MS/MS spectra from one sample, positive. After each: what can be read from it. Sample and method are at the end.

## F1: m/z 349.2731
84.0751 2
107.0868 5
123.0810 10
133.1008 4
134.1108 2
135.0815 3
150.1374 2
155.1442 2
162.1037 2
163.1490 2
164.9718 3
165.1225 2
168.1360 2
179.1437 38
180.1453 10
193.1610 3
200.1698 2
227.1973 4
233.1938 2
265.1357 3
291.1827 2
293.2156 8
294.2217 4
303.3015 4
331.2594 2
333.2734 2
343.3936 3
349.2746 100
Ion formula C22H37O3+; adduct and structure open. Estimated probability 0.95. RT 6.5 min.
Fragment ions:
  349.2746 precursor
  179.1437 C12H19O+
  123.0810 C8H11O+
Possible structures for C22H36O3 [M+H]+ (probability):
  12,15-Epoxy-13,14-dimethyleicosa-10,12,14-trienoic acid, CCCCCc1oc(C=CCCCCCCCCC(=O)O)c(C)c1C, p=0.19
  CCCC=Cc1oc(CCCCCCCCCCC(=O)O)c(C)c1C, p=0.16
  something else, p=0.65

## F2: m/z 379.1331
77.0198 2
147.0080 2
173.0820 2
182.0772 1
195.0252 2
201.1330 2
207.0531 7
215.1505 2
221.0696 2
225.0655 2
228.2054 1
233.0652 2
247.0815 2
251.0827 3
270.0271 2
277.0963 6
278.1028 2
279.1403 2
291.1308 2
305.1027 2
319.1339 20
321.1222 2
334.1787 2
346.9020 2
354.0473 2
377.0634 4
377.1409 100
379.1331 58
Unassigned. RT 2.4 min.

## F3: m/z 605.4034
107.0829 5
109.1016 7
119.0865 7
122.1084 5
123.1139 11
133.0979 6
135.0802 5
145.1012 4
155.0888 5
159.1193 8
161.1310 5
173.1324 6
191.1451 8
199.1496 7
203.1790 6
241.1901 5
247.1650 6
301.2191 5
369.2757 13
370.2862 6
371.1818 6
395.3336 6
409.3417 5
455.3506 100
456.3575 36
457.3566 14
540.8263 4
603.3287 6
Ion formula C35H57O8+; adduct and structure open. Estimated probability 0.93. RT 4.7 min.
Fragment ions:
  456.3575 C30H48O3+•
  455.3506 C30H47O3+
  369.2757 C25H37O2+
  203.1790 C15H23+
  173.1324 C13H17+
  145.1012 C11H13+
  135.0802 C9H11O+
  109.1016 C8H13+

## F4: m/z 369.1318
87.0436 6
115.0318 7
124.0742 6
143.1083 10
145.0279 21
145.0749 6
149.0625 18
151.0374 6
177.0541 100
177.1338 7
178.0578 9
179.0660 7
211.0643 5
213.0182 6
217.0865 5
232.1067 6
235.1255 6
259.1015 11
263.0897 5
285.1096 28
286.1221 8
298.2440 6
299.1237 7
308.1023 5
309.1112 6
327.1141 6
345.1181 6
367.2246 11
Likely formula C21H20O6 ([M+H]+, ion C21H21O6+). Estimated probability 0.91. RT 4.2 min.
Fragment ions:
  309.1112 C19H17O4+ loss of C2H4O2
  263.0897 C14H15O5+
  217.0865 C13H13O3+
  177.0541 C10H9O3+
  145.0279 C9H5O2+
  87.0436 C4H7O2+
Possible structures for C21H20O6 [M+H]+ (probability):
  curcumin, COc1cc(C=CC(=O)CC(=O)C=Cc2ccc(O)c(OC)c2)ccc1O, p=0.07
  COc1ccc(C=CC(=O)CC(=O)C=Cc2cccc(O)c2OC)cc1O, p=0.05
  COc1cc(C=CC(=O)OCC(=O)C=Cc2ccc(O)c(C)c2)ccc1O, p=0.04
  COc1ccc(C=CC(=O)C=C(O)C=Cc2ccc(OC)c(O)c2)cc1O, p=0.04
  1,7-bis(3-hydroxy-4-methoxyphenyl)hepta-1,6-diene-3,5-dione, COc1ccc(C=CC(=O)CC(=O)C=Cc2ccc(OC)c(O)c2)cc1O, p=0.04
  something else, p=0.76

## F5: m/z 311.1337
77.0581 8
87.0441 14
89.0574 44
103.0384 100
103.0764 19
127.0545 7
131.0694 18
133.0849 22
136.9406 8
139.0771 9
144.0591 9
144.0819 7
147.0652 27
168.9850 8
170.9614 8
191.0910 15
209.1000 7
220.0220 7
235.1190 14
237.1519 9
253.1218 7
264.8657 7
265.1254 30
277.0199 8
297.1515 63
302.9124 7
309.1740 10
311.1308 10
Ion formula C12H23O9+; adduct and structure open. Estimated probability 0.92. RT 2.3 min.
Fragment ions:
  311.1308 precursor
  191.0910 C8H15O5+
  147.0652 C6H11O4+
  131.0694 C6H11O3+
  127.0545 C10H7+
  103.0384 C4H7O3+
  87.0441 C4H7O2+
Possible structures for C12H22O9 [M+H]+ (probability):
  COC(=O)OCCOCCOCCOCCOC(=O)OC, p=0.09
  CCOCCOCC(=O)OC1OC(CO)C(O)C(O)C1O, p=0.04
  COCCOC(=O)OCCOCCOC(=O)OCCOC, p=0.03
  something else, p=0.84

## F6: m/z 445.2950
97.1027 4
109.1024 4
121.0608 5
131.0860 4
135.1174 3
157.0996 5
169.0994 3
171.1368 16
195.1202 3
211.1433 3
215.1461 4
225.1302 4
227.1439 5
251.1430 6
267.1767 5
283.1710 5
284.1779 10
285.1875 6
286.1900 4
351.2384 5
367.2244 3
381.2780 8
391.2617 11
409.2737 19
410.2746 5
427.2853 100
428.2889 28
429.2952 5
Ion formula C27H41O5+; adduct and structure open. Likely class: Steroids and steroid derivatives. Estimated probability 0.98. RT 5.1 min.
Fragment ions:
  427.2853 C27H39O4+ loss of H2O
  409.2737 C27H37O3+ loss of 2 H2O
  391.2617 C27H35O2+ loss of 3 H2O
  381.2780 C26H37O2+ loss of CH2O2 + H2O
  284.1779 C19H24O2+•
  227.1439 C16H19O+
  171.1368 C10H19O2+
  131.0860 C10H11+

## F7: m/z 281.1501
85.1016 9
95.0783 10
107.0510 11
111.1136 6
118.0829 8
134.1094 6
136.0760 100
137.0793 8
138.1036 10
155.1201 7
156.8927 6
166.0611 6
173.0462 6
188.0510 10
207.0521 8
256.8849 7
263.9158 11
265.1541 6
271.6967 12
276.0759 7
Likely formula C14H20N2O4 ([M+H]+, ion C14H21N2O4+). Likely class: Carboxylic acids and derivatives. Estimated probability 0.95. RT 1.4 min.
Fragment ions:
  136.0760 C8H10NO+
  85.1016 C6H13+
Possible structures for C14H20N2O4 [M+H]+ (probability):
  Tyrosyl-Valine, CC(C)C(NC(=O)C(N)Cc1ccc(O)cc1)C(=O)O, p=0.07
  CCCC(NC(=O)C(N)Cc1ccc(O)cc1)C(=O)O (in silico), p=0.03
  something else, p=0.90

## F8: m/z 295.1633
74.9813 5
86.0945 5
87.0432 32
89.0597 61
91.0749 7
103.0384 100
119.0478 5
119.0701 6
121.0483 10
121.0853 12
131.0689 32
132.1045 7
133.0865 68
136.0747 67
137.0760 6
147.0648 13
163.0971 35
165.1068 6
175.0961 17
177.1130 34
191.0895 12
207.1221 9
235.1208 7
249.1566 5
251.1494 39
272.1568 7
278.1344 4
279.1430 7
Likely formula C15H22N2O4 ([M+H]+, ion C15H23N2O4+). Likely class: Carboxylic acids and derivatives. Estimated probability 0.97. RT 2.2 min.
Fragment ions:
  175.0961 C8H15O4+
  163.0971 C7H15O4+
  147.0648 C6H11O4+
  136.0747 C8H10NO+
  121.0853 C5H13O3+
  121.0483 C4H9O4+
  119.0701 C5H11O3+
  103.0384 C4H7O3+
  91.0749 C4H11O2+
  87.0432 C4H7O2+

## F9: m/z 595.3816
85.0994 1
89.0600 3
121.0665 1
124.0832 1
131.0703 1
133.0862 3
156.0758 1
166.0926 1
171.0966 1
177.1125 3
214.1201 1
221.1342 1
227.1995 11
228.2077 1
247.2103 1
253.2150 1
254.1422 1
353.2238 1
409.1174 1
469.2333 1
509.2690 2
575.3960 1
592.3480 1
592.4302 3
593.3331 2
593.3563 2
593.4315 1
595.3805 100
Likely formula C31H56O9 ([M+Na]+, ion C31H56NaO9+). This ion alone may not settle the call. Estimated probability 0.91. RT 6.4 min.
Fragment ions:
  595.3805 precursor
  509.2690 C25H42NaO9+ loss of C6H14
  253.2150 C16H29O2+
  227.1995 C14H27O2+
  131.0703 C6H11O3+

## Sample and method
Sample origin: Homo sapiens
MS platform: maXis
Study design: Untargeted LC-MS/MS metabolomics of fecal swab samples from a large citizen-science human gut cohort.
Material: feces
Clinical group: unhealthy (not otherwise specified)
Extract: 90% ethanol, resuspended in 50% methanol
Data set: AmericanGut3K dataset
Tags: Fecal
